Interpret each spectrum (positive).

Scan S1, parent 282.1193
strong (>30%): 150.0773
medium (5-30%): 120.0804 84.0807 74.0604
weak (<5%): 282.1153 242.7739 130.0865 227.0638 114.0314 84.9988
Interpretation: The ion is C11H16N5O4+. Class: Purine nucleosides. RT 0.5 min.
Assigned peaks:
  150.0773: C6H8N5+ (C5H8O4 lost)
  130.0865: C6H12NO2+ (C5H4N4O2 lost)
  120.0804: C8H10N+ (C3H6N4O4 lost)
  84.0807: C5H10N+ (C6H6N4O4 lost)
  74.0604: C3H8NO+

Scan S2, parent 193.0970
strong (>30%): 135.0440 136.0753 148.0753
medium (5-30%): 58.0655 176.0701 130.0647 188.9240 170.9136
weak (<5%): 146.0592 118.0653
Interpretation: The ion is C10H13N2O2+. RT 0.6 min.
Ranked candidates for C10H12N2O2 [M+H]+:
  N-[2-(3-aminopropanoyl)phenyl]formamide, NCCC(=O)c1ccccc1NC=O (0.44)
  N-(2-acetylphenyl)-2-aminoacetamide, CC(=O)c1ccccc1NC(=O)CN (0.22)
  none of these (0.34)
Assigned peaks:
  176.0701: C10H10NO2+ (NH3 lost)
  148.0753: C9H10NO+ (CH3NO lost)
  146.0592: C9H8NO+ (CH5NO lost)
  136.0753: C8H10NO+ (C2H3NO lost)
  135.0440: C8H7O2+ (C2H6N2 lost)
  130.0647: C9H8N+ (CH5NO2 lost)
  118.0653: C8H8N+ (C2H5NO2 lost)
  58.0655: C3H8N+ (C7H5NO2 lost)

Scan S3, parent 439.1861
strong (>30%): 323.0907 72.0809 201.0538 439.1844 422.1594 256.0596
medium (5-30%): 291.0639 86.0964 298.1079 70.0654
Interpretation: Ion formula probably C24H27N2O6+. RT 2.9 min.
Assigned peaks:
  439.1844: C24H27N2O6+ precursor
  422.1594: C24H24NO6+ (NH3 lost)
  323.0907: C19H15O5+ (C5H12N2O lost)
  298.1079: C17H16NO4+ (C7H11NO2 lost)
  291.0639: C18H11O4+ (C6H16N2O2 lost)
  256.0596: C14H10NO4+ (C10H17NO2 lost)
  201.0538: C12H9O3+
  86.0964: C5H12N+
  72.0809: C4H10N+
  70.0654: C4H8N+

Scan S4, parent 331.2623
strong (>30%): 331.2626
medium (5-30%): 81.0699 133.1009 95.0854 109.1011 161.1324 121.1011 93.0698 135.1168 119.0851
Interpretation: The ion is C22H35O2+. Class: Fatty Acyls. RT 7.9 min.
Assigned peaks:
  331.2626: C22H35O2+ precursor
  161.1324: C12H17+ (C10H18O2 lost)
  135.1168: C10H15+ (C12H20O2 lost)
  133.1009: C10H13+ (C12H22O2 lost)
  121.1011: C9H13+
  119.0851: C9H11+
  109.1011: C8H13+
  95.0854: C7H11+
  93.0698: C7H9+
  81.0699: C6H9+

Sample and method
Species: Rattus
Instrument: Q Exactive
Study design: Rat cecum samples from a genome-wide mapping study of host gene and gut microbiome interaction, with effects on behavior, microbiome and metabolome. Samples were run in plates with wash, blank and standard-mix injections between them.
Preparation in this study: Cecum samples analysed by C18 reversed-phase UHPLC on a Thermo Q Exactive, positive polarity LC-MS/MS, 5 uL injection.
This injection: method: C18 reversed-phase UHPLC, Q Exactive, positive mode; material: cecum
Study: SEED - Rat Cecum
